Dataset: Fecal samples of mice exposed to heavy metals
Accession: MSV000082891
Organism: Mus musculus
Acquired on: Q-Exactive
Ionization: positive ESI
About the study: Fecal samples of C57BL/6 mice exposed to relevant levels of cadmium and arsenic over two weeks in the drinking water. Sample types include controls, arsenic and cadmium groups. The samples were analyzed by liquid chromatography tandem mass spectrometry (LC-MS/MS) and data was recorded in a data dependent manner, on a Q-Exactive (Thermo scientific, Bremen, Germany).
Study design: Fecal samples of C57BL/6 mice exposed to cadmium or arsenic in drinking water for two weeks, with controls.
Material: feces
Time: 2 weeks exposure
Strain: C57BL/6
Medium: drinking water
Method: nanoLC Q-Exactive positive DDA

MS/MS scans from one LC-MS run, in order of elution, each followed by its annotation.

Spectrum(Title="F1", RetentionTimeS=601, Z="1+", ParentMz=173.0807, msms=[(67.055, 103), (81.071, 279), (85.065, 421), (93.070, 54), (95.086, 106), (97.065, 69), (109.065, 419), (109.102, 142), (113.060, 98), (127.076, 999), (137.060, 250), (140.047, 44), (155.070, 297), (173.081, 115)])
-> Ion formula C8H13O4+; adduct and structure open. May be an in-source fragment. Confidence 1.00.
Peak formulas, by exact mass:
- 67.055 = C5H7+
- 81.071 = C6H9+ (C2H4O4 lost)
- 85.065 = C5H9O+ (C3H4O3 lost)
- 93.070 = C7H9+ (CH4O4 lost)
- 95.086 = C7H11+ (CH2O4 lost)
- 97.065 = C6H9O+ (C2H4O3 lost)
- 109.065 = C7H9O+ (CH2O2 + H2O lost)
- 113.060 = C6H9O2+ (C2H4O2 lost)
- 127.076 = C7H11O2+ (CH2O2 lost)
- 137.060 = C8H9O2+ (2 H2O lost)
- 155.070 = C8H11O3+ (H2O lost)
- 173.081 = C8H13O4+ (precursor)

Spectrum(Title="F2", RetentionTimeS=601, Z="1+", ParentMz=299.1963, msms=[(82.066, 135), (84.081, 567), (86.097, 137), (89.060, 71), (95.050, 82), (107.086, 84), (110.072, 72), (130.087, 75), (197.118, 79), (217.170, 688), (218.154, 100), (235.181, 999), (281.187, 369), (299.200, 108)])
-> Level 4: C15H26N2O4 | [M+H]+.
Peak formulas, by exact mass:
- 82.066 = C5H8N+
- 84.081 = C5H10N+
- 86.097 = C5H12N+
- 95.050 = C6H7O+
- 107.086 = C8H11+
- 130.087 = C6H12NO2+
- 197.118 = C11H17O3+
- 217.170 = C14H21N2+ (CH6O4 lost)
- 218.154 = C14H20NO+ (CH7NO3 lost)
- 235.181 = C14H23N2O+ (CH2O2 + H2O lost)
- 281.187 = C15H25N2O3+ (H2O lost)
- 299.200 = C15H27N2O4+ (precursor)

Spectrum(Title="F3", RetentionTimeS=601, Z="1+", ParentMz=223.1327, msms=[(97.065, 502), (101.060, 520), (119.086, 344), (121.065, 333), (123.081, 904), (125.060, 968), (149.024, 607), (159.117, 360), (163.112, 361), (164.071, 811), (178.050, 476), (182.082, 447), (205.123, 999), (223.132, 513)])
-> No confident match or formula.

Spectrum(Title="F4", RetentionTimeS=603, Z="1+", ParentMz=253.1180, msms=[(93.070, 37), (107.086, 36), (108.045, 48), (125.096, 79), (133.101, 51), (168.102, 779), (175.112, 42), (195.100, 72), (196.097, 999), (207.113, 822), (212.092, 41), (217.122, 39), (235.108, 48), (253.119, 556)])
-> Likely formula C12H16N2O4 ([M+H]+, ion C12H17N2O4+). Class: Carboxylic acids and derivatives. Confidence 0.97.
Peak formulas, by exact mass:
- 108.045 = C6H6NO+
- 125.096 = C8H13O+
- 133.101 = C10H13+
- 168.102 = C9H14NO2+ (C3H3NO2 lost)
- 196.097 = C10H14NO3+ (C2H3NO lost)
- 207.113 = C11H15N2O2+ (CH2O2 lost)
- 212.092 = C10H14NO4+ (C2H3N lost)
- 235.108 = C12H15N2O3+ (H2O lost)
- 253.119 = C12H17N2O4+ (precursor)
Chance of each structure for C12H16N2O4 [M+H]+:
- CCCCc1cnc(C(=O)NCC(=O)O)c(O)c1 (in silico), p=0.11
- CC(O)CCc1ccc(C(=O)NCC(=O)O)nc1 (in silico), p=0.03
- none of these, p=0.86

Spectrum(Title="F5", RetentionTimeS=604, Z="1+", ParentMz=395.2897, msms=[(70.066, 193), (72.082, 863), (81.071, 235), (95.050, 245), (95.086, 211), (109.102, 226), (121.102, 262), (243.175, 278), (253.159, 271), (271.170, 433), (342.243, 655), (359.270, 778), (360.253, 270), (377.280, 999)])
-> Likely formula C22H38N2O4 ([M+H]+, ion C22H39N2O4+). Confidence 0.94.
Peak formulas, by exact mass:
- 70.066 = C4H8N+
- 72.082 = C4H10N+
- 81.071 = C6H9+
- 95.050 = C6H7O+
- 95.086 = C7H11+
- 109.102 = C8H13+
- 121.102 = C9H13+
- 342.243 = C22H32NO2+ (2 H2O + NH3 lost)
- 359.270 = C22H35N2O2+ (2 H2O lost)
- 360.253 = C22H34NO3+ (H2O + NH3 lost)
- 377.280 = C22H37N2O3+ (H2O lost)

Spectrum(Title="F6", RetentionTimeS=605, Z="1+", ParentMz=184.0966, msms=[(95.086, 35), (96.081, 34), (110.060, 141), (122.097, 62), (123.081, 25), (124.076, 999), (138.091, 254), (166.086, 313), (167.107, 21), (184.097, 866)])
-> Ion formula C9H14NO3+; adduct and structure open. Confidence 1.00.
Peak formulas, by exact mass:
- 110.060 = C6H8NO+ (C3H6O2 lost)
- 122.097 = C8H12N+ (CH2O3 lost)
- 124.076 = C7H10NO+ (C2H4O2 lost)
- 138.091 = C8H12NO+ (CH2O2 lost)
- 166.086 = C9H12NO2+ (H2O lost)
- 184.097 = C9H14NO3+ (precursor)

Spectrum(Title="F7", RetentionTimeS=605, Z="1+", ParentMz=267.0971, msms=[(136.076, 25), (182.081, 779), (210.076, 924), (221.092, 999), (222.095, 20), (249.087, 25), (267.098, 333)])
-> Likely formula C12H14N2O5 ([M+H]+, ion C12H15N2O5+). Class: Carboxylic acids and derivatives. Confidence 0.94.
Peak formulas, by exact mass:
- 182.081 = C9H12NO3+ (C3H3NO2 lost)
- 210.076 = C10H12NO4+ (C2H3NO lost)
- 221.092 = C11H13N2O3+ (CH2O2 lost)
- 267.098 = C12H15N2O5+ (precursor)
Chance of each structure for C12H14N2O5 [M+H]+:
- O=C(O)CCCc1ccc(C(=O)NCC(=O)O)nc1 (in silico), p=0.19
- none of these, p=0.81

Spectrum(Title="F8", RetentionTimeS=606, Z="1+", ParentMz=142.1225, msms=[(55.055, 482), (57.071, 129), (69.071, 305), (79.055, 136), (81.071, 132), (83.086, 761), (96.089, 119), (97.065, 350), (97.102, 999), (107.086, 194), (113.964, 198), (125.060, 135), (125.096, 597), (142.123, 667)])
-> Best ion formula, uncertain: C8H16NO+. Confidence 0.81.
Peak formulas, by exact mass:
- 55.055 = C4H7+ (C4H9NO lost)
- 57.071 = C4H9+ (C4H7NO lost)
- 69.071 = C5H9+ (C3H7NO lost)
- 79.055 = C6H7+ (C2H9NO lost)
- 81.071 = C6H9+ (C2H7NO lost)
- 83.086 = C6H11+ (C2H5NO lost)
- 97.065 = C6H9O+ (C2H7N lost)
- 97.102 = C7H13+ (CH3NO lost)
- 107.086 = C8H11+ (H2O + NH3 lost)
- 125.096 = C8H13O+ (NH3 lost)
- 142.123 = C8H16NO+ (precursor)

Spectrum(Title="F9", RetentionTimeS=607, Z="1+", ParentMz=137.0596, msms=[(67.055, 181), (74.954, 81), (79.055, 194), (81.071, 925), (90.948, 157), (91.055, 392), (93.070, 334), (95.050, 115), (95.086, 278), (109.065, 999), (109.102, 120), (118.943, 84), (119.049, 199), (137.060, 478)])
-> Ion formula C8H9O2+; adduct and structure open. Confidence 1.00.
Peak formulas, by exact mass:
- 67.055 = C5H7+ (C3H2O2 lost)
- 79.055 = C6H7+ (C2H2O2 lost)
- 81.071 = C6H9+ (C2O2 lost)
- 91.055 = C7H7+ (CH2O2 lost)
- 93.070 = C7H9+ (CO2 lost)
- 95.050 = C6H7O+ (C2H2O lost)
- 109.065 = C7H9O+ (CO lost)
- 119.049 = C8H7O+ (H2O lost)
- 137.060 = C8H9O2+ (precursor)

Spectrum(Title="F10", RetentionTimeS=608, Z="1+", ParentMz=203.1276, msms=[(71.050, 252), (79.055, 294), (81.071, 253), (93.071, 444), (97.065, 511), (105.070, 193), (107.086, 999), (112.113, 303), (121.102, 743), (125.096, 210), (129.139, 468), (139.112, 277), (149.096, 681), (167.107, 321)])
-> Likely formula C10H18O4 ([M+H]+, ion C10H19O4+). Confidence 0.93.
Peak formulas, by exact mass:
- 71.050 = C4H7O+
- 79.055 = C6H7+
- 81.071 = C6H9+
- 93.071 = C7H9+
- 97.065 = C6H9O+
- 105.070 = C8H9+ (C2H10O4 lost)
- 107.086 = C8H11+ (C2H8O4 lost)
- 121.102 = C9H13+ (CH6O4 lost)
- 125.096 = C8H13O+ (C2H6O3 lost)
- 139.112 = C9H15O+ (CH2O2 + H2O lost)
- 149.096 = C10H13O+ (3 H2O lost)
- 167.107 = C10H15O2+ (2 H2O lost)

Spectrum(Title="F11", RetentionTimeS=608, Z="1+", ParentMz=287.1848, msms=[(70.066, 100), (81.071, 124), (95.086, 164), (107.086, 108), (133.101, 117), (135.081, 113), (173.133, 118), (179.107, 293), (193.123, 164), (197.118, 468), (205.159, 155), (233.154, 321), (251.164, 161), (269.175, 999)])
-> Formula C15H26O5 ([M+H]+), rings plus double bonds: 3. No structure assigned.
Peak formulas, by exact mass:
- 81.071 = C6H9+
- 95.086 = C7H11+
- 107.086 = C8H11+
- 133.101 = C10H13+
- 135.081 = C9H11O+
- 173.133 = C13H17+
- 193.123 = C12H17O2+ (C3H10O3 lost)
- 197.118 = C11H17O3+ (C4H10O2 lost)
- 205.159 = C14H21O+ (CH6O4 lost)
- 233.154 = C15H21O2+ (3 H2O lost)
- 251.164 = C15H23O3+ (2 H2O lost)
- 269.175 = C15H25O4+ (H2O lost)

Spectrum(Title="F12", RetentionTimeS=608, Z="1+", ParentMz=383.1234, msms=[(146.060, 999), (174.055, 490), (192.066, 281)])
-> Ion formula C20H19N2O6+; adduct and structure open. Class: Indoles and derivatives. Confidence 0.94.
Peak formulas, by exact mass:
- 146.060 = C9H8NO+
- 174.055 = C10H8NO2+
- 192.066 = C10H10NO3+

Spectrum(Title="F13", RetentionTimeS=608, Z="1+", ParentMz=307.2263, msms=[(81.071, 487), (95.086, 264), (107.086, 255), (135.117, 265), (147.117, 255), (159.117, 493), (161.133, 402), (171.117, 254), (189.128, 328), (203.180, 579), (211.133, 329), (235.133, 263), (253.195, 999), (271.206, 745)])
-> Likely formula C19H30O3 ([M+H]+, ion C19H31O3+). Confidence 0.92.
Peak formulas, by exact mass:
- 81.071 = C6H9+
- 95.086 = C7H11+
- 107.086 = C8H11+
- 135.117 = C10H15+
- 147.117 = C11H15+
- 159.117 = C12H15+
- 161.133 = C12H17+
- 189.128 = C13H17O+
- 203.180 = C15H23+
- 211.133 = C12H19O3+ (C7H12 lost)
- 235.133 = C14H19O3+ (C5H12 lost)
- 253.195 = C19H25+ (3 H2O lost)
- 271.206 = C19H27O+ (2 H2O lost)

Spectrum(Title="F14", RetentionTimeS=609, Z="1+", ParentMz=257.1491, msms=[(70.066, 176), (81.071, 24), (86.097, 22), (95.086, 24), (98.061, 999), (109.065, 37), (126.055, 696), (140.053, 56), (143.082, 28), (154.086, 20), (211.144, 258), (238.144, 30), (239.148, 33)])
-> Likely formula C12H20N2O4 ([M+H]+, ion C12H21N2O4+). Class: Carboxylic acids and derivatives. Confidence 0.89.
Peak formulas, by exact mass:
- 70.066 = C4H8N+
- 98.061 = C5H8NO+
- 126.055 = C6H8NO2+
- 211.144 = C11H19N2O2+ (CH2O2 lost)
Chance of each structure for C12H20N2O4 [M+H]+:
- CCC(C)C(NC(=O)CN1CCCC1=O)C(=O)O, p=0.16
- CCC(C)C(NC(=O)C1CCCN1C=O)C(=O)O (in silico), p=0.12
- none of these, p=0.72

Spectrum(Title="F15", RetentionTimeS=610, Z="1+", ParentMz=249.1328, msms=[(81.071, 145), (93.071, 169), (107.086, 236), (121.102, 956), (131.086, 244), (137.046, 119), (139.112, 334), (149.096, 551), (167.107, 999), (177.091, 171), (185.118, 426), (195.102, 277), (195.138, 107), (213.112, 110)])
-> Likely formula C11H20O6 ([M+H]+, ion C11H21O6+). Confidence 0.81.
Peak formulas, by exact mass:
- 81.071 = C6H9+
- 93.071 = C7H9+
- 107.086 = C8H11+
- 121.102 = C9H13+
- 131.086 = C10H11+
- 139.112 = C9H15O+
- 149.096 = C10H13O+
- 167.107 = C10H15O2+ (CH6O4 lost)
- 177.091 = C11H13O2+ (H8O4 lost)
- 185.118 = C10H17O3+ (CH2O2 + H2O lost)
- 195.102 = C11H15O3+ (3 H2O lost)
- 213.112 = C11H17O4+ (2 H2O lost)
Chance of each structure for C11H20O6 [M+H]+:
- 2,3-dihydroxyundecanedioic acid, O=C(O)CCCCCCCC(O)C(O)C(=O)O, p=0.42
- none of these, p=0.58

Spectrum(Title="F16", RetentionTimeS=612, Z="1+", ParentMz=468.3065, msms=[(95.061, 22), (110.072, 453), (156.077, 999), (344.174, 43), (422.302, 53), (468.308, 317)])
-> Likely formula C24H41N3O6 ([M+H]+, ion C24H42N3O6+). Class: Carboxylic acids and derivatives. Confidence 0.96.
Peak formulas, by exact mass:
- 110.072 = C5H8N3+
- 156.077 = C6H10N3O2+
- 422.302 = C23H40N3O4+ (CH2O2 lost)
- 468.308 = C24H42N3O6+ (precursor)

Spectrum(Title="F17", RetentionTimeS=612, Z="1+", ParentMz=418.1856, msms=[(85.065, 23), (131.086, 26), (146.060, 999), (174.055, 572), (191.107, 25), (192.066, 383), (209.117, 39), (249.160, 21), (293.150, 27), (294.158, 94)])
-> No annotation.

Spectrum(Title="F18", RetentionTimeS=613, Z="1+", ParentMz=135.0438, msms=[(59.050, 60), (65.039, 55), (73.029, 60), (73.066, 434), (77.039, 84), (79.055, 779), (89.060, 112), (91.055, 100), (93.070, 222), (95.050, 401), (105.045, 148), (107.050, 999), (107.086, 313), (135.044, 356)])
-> Ion formula C8H7O2+; adduct and structure open. Confidence 1.00.
Peak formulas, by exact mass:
- 65.039 = C5H5+ (C3H2O2 lost)
- 77.039 = C6H5+ (C2H2O2 lost)
- 79.055 = C6H7+ (C2O2 lost)
- 91.055 = C7H7+ (CO2 lost)
- 107.050 = C7H7O+ (CO lost)
- 135.044 = C8H7O2+ (precursor)

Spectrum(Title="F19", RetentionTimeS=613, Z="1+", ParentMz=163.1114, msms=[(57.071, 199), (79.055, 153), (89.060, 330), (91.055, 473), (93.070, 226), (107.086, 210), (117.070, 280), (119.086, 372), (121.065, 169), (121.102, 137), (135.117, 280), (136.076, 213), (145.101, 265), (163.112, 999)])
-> Ion formula C11H15O+; adduct and structure open. May be an in-source fragment. Confidence 1.00.
Peak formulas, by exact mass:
- 57.071 = C4H9+
- 79.055 = C6H7+ (C5H8O lost)
- 91.055 = C7H7+ (C4H8O lost)
- 93.070 = C7H9+ (C4H6O lost)
- 107.086 = C8H11+ (C3H4O lost)
- 117.070 = C9H9+ (C2H6O lost)
- 119.086 = C9H11+ (C2H4O lost)
- 121.065 = C8H9O+ (C3H6 lost)
- 121.102 = C9H13+ (C2H2O lost)
- 135.117 = C10H15+ (CO lost)
- 145.101 = C11H13+ (H2O lost)
- 163.112 = C11H15O+ (precursor)

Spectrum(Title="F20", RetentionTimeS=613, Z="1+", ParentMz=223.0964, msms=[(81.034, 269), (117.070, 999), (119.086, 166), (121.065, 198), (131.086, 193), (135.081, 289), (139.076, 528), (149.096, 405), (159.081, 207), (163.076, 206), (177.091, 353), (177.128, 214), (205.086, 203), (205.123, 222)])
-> Ion formula C12H15O4+; adduct and structure open. Confidence 1.00.
Peak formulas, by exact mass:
- 81.034 = C5H5O+
- 117.070 = C9H9+
- 119.086 = C9H11+
- 121.065 = C8H9O+
- 131.086 = C10H11+ (C2H4O4 lost)
- 135.081 = C9H11O+ (C3H4O3 lost)
- 139.076 = C8H11O2+ (C4H4O2 lost)
- 149.096 = C10H13O+ (C2H2O3 lost)
- 159.081 = C11H11O+ (CH2O2 + H2O lost)
- 163.076 = C10H11O2+ (C2H4O2 lost)
- 177.091 = C11H13O2+ (CH2O2 lost)
- 205.086 = C12H13O3+ (H2O lost)

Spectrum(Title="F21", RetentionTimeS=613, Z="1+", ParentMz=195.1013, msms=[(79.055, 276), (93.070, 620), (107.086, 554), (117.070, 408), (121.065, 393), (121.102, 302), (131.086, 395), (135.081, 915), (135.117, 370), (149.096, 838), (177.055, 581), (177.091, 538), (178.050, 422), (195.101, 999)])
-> Ion formula C11H15O3+; adduct and structure open. Confidence 1.00.
Peak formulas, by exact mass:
- 79.055 = C6H7+
- 93.070 = C7H9+
- 107.086 = C8H11+ (C3H4O3 lost)
- 117.070 = C9H9+ (C2H6O3 lost)
- 121.065 = C8H9O+ (C3H6O2 lost)
- 121.102 = C9H13+ (C2H2O3 lost)
- 131.086 = C10H11+ (CH2O2 + H2O lost)
- 135.081 = C9H11O+ (C2H4O2 lost)
- 149.096 = C10H13O+ (CH2O2 lost)
- 177.091 = C11H13O2+ (H2O lost)
- 195.101 = C11H15O3+ (precursor)

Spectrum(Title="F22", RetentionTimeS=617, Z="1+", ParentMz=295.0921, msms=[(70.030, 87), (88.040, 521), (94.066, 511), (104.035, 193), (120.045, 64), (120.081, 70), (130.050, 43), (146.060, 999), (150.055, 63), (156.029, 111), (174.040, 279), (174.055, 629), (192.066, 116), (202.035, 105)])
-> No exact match. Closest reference: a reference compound, CC(=O)NC(CC(=O)c1ccccc1N)C(=O)O ([M+H]+ 251.1026), shifted by +43.9898 (+CO2). So [M+H]+ of C13H14N2O6. Suggests a carboxyl group added. The scaffold is a hypothesis.
Peak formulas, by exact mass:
- 70.030 = C3H4NO+
- 88.040 = C3H6NO2+
- 94.066 = C6H8N+
- 104.035 = C3H6NO3+
- 120.045 = C7H6NO+
- 130.050 = C5H8NO3+
- 146.060 = C9H8NO+
- 150.055 = C8H8NO2+
- 174.040 = C6H8NO5+
- 174.055 = C10H8NO2+
- 192.066 = C10H10NO3+
- 202.035 = C7H8NO6+ (C6H7N lost)

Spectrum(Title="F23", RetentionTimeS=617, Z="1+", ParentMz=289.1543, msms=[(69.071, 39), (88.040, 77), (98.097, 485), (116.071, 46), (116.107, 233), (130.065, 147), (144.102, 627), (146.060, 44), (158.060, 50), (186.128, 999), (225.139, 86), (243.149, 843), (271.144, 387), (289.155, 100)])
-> Likely formula C16H20N2O3 ([M+H]+, ion C16H21N2O3+). Confidence 1.00.
Peak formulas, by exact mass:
- 88.040 = C3H6NO2+
- 98.097 = C6H12N+
- 116.071 = C5H10NO2+
- 116.107 = C6H14NO+
- 130.065 = C9H8N+
- 144.102 = C7H14NO2+
- 146.060 = C9H8NO+
- 158.060 = C10H8NO+
- 186.128 = C13H16N+
- 225.139 = C15H17N2+ (CH2O2 + H2O lost)
- 243.149 = C15H19N2O+ (CH2O2 lost)
- 271.144 = C16H19N2O2+ (H2O lost)
- 289.155 = C16H21N2O3+ (precursor)
Chance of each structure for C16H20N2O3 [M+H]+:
- CCC(C)C(NCC(=O)c1c[nH]c2ccccc12)C(=O)O (in silico), p=0.15
- none of these, p=0.85

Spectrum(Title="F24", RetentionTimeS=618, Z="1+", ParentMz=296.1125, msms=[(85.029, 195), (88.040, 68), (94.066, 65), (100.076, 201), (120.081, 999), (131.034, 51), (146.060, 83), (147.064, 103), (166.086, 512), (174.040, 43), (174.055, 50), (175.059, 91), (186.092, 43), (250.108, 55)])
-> Likely formula C14H17NO6 ([M+H]+, ion C14H18NO6+). Class: Carboxylic acids and derivatives. Confidence 0.94.
Peak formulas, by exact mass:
- 85.029 = C4H5O2+
- 88.040 = C3H6NO2+
- 94.066 = C6H8N+
- 100.076 = C5H10NO+
- 120.081 = C8H10N+
- 131.034 = C5H7O4+
- 146.060 = C9H8NO+
- 166.086 = C9H12NO2+
- 174.040 = C6H8NO5+
- 174.055 = C10H8NO2+
- 186.092 = C12H12NO+
- 250.108 = C13H16NO4+ (CH2O2 lost)
Chance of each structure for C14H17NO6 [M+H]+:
- O=C(CCC(O)C(=O)O)NC(Cc1ccccc1)C(=O)O (in silico), p=0.20
- 2-[[(1R)-1-carboxy-2-phenylethyl]amino]pentanedioic acid, O=C(O)CCC(NC(Cc1ccccc1)C(=O)O)C(=O)O, p=0.03
- none of these, p=0.77

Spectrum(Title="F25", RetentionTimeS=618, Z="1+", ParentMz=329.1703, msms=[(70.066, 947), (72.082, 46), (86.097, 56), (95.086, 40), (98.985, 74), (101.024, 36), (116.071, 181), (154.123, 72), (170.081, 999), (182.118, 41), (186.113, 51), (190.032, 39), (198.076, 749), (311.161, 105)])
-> Likely formula C15H24N2O6 ([M+H]+, ion C15H25N2O6+). Class: Carboxylic acids and derivatives. Confidence 0.97.
Peak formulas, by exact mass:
- 70.066 = C4H8N+
- 72.082 = C4H10N+
- 86.097 = C5H12N+
- 95.086 = C7H11+
- 116.071 = C5H10NO2+
- 154.123 = C9H16NO+
- 170.081 = C8H12NO3+
- 182.118 = C10H16NO2+
- 186.113 = C9H16NO3+
- 198.076 = C9H12NO4+
- 311.161 = C15H23N2O5+ (H2O lost)

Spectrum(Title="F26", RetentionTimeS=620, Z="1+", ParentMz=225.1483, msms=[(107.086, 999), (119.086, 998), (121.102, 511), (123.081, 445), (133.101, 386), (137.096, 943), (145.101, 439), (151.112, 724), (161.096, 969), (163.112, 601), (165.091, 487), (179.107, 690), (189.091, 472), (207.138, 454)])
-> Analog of Walleminone (C=C1CC(O)C(O)C(C)C(=O)CC2C1CC2(C)C); mass difference -28.0313, -C2H4. Formula C13H20O3, [M+H]+. The link is tentative.
Peak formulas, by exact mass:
- 107.086 = C8H11+
- 119.086 = C9H11+
- 121.102 = C9H13+
- 123.081 = C8H11O+
- 133.101 = C10H13+ (C3H8O3 lost)
- 137.096 = C9H13O+ (C4H8O2 lost)
- 145.101 = C11H13+ (C2H8O3 lost)
- 151.112 = C10H15O+ (C3H6O2 lost)
- 161.096 = C11H13O+ (C2H8O2 lost)
- 163.112 = C11H15O+ (C2H6O2 lost)
- 165.091 = C10H13O2+ (C3H8O lost)
- 179.107 = C11H15O2+ (C2H6O lost)
- 207.138 = C13H19O2+ (H2O lost)

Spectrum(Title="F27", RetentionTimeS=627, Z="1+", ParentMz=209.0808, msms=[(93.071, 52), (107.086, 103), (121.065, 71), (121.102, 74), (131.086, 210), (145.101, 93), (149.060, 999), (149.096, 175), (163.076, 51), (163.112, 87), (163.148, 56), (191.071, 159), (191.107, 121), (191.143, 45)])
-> Ion formula C11H13O4+; adduct and structure open. Confidence 1.00.
Peak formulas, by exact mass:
- 93.071 = C7H9+
- 107.086 = C8H11+
- 121.065 = C8H9O+ (C3H4O3 lost)
- 121.102 = C9H13+ (C2O4 lost)
- 131.086 = C10H11+ (CH2O4 lost)
- 149.060 = C9H9O2+ (C2H4O2 lost)
- 163.076 = C10H11O2+ (CH2O2 lost)
- 191.071 = C11H11O3+ (H2O lost)

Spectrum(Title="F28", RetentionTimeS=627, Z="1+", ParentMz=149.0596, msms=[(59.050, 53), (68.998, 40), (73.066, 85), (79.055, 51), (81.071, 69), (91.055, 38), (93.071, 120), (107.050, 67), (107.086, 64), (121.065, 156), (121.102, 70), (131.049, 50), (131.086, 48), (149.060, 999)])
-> Ion formula C9H9O2+; adduct and structure open. Confidence 1.00.
Peak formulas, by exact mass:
- 68.998 = C3HO2+ (C6H8 lost)
- 79.055 = C6H7+ (C3H2O2 lost)
- 91.055 = C7H7+ (C2H2O2 lost)
- 93.071 = C7H9+ (C2O2 lost)
- 107.050 = C7H7O+ (C2H2O lost)
- 121.065 = C8H9O+ (CO lost)
- 131.049 = C9H7O+ (H2O lost)
- 149.060 = C9H9O2+ (precursor)

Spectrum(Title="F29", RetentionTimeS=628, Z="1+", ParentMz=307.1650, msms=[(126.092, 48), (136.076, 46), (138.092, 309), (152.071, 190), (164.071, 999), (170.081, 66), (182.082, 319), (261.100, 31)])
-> Ion formula C16H23N2O4+; adduct and structure open. Confidence 0.99.
Peak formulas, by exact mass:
- 126.092 = C7H12NO+
- 136.076 = C8H10NO+
- 138.092 = C8H12NO+
- 152.071 = C8H10NO2+
- 164.071 = C9H10NO2+
- 170.081 = C8H12NO3+
- 182.082 = C9H12NO3+

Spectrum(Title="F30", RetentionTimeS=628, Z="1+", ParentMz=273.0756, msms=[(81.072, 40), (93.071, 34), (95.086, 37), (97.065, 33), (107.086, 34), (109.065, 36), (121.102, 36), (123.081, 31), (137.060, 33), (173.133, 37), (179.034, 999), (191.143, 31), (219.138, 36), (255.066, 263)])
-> Likely formula C15H12O5 ([M+H]+, ion C15H13O5+). Confidence 0.91.
Peak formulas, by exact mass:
- 179.034 = C9H7O4+ (C6H6O lost)
- 255.066 = C15H11O4+ (H2O lost)
